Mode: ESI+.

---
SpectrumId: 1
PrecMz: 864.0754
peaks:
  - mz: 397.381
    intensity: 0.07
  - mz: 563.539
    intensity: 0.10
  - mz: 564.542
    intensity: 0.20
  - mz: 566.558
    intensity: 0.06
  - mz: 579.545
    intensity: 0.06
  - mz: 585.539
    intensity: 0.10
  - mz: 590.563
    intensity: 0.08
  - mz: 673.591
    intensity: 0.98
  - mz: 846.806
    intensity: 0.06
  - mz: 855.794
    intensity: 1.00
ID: Unassigned. tR 653 s.

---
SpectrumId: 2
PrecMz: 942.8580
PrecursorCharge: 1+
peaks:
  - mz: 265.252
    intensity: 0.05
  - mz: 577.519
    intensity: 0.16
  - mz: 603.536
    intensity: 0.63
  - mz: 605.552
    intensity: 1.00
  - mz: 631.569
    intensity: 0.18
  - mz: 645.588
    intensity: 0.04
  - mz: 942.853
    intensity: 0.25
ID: Ion formula probably C60H112NO6+. tR 646 s.
Assigned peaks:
- m/z 577.519 C37H69O4+
- m/z 603.536 C39H71O4+
- m/z 605.552 C39H73O4+
- m/z 631.569 C41H75O4+
- m/z 942.853 C60H112NO6+ precursor

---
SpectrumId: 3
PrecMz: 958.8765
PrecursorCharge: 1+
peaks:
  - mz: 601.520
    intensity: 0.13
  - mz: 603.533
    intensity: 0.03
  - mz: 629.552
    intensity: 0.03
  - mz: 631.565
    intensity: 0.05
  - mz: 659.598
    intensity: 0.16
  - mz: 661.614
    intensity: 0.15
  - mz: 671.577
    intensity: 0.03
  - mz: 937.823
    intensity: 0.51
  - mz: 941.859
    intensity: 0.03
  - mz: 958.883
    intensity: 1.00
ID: [M+NH4]+ of TG 58:3, C61H112O6 (rule-based lipid annotation). tR 664 s.
Assigned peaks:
- m/z 601.520 C39H69O4+
- m/z 629.552 C41H73O4+
- m/z 631.565 C41H75O4+
- m/z 659.598 C43H79O4+
- m/z 661.614 C43H81O4+
- m/z 941.859 C61H113O6+
- m/z 958.883 C61H116NO6+ precursor

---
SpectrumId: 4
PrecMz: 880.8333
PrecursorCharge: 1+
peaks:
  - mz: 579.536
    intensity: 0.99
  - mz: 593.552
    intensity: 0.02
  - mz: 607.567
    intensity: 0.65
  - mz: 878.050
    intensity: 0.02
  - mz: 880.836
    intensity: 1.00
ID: Level 3: TG 52:0 | C55H106O6 | [M+NH4]+. tR 659 s.
Assigned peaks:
- m/z 579.536 C37H71O4+
- m/z 607.567 C39H75O4+
- m/z 880.836 C55H110NO6+ precursor

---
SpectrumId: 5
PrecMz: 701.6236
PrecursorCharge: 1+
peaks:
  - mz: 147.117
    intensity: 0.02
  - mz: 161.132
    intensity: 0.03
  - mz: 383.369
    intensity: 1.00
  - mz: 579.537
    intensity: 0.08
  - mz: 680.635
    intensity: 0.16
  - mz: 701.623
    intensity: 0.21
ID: C49H81O2+; most likely C49H80O2 as [M+H]+. No structure assigned. Likely class: Steroids and steroid derivatives. tR 648 s.
Chance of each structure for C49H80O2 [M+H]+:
- CCCCCC=CC=CC=CC=CCCCCCCCC(=O)OC1CCC2(C)C(=CCC3C2CCC2(C)C(C(C)CCC(C)C(C)C)CCC32)C1: 0.49
- not listed: 0.51
Assigned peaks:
- m/z 383.369 C28H47+
- m/z 701.623 C49H81O2+ precursor

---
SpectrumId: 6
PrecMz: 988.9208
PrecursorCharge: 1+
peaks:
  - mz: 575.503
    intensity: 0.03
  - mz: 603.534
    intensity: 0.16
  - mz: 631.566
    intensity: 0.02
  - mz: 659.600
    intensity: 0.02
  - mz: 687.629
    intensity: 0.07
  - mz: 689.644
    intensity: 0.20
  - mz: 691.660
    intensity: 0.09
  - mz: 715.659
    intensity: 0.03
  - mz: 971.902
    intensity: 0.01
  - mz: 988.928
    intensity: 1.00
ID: Ion formula probably C63H122NO6+. tR 692 s.
Assigned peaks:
- m/z 575.503 C37H67O4+
- m/z 603.534 C39H71O4+
- m/z 631.566 C41H75O4+
- m/z 659.600 C43H79O4+
- m/z 687.629 C45H83O4+
- m/z 689.644 C45H85O4+
- m/z 691.660 C45H87O4+
- m/z 715.659 C47H87O4+
- m/z 971.902 C63H119O6+
- m/z 988.928 C63H122NO6+ precursor

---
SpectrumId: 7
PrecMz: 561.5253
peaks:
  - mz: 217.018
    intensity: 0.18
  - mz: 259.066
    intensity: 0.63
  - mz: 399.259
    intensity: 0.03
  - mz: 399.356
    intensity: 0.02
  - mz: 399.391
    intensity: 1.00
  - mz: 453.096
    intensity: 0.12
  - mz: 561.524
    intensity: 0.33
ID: Unknown. tR 645 s.

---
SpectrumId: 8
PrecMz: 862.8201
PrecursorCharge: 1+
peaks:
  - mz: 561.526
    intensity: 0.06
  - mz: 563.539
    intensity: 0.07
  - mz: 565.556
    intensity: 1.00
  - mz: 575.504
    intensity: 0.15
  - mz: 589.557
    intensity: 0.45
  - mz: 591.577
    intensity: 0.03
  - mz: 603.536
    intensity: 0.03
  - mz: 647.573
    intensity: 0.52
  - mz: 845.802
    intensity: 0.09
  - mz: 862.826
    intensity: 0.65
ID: Ion formula probably C55H108NO5+. tR 659 s.
Assigned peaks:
- m/z 561.526 C37H69O3+
- m/z 565.556 C37H73O3+
- m/z 589.557 C39H73O3+
- m/z 845.802 C55H105O5+
- m/z 862.826 C55H108NO5+ precursor

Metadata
Organism or sample type: Mus musculus
Material: plasma
Treatment: western diet (maternal)
Method: QTOF positive mode
Time: 10.5 months of age
Study: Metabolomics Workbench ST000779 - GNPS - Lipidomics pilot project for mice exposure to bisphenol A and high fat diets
Keywords: Metabolomics Workbench, ST000779, MS analysis
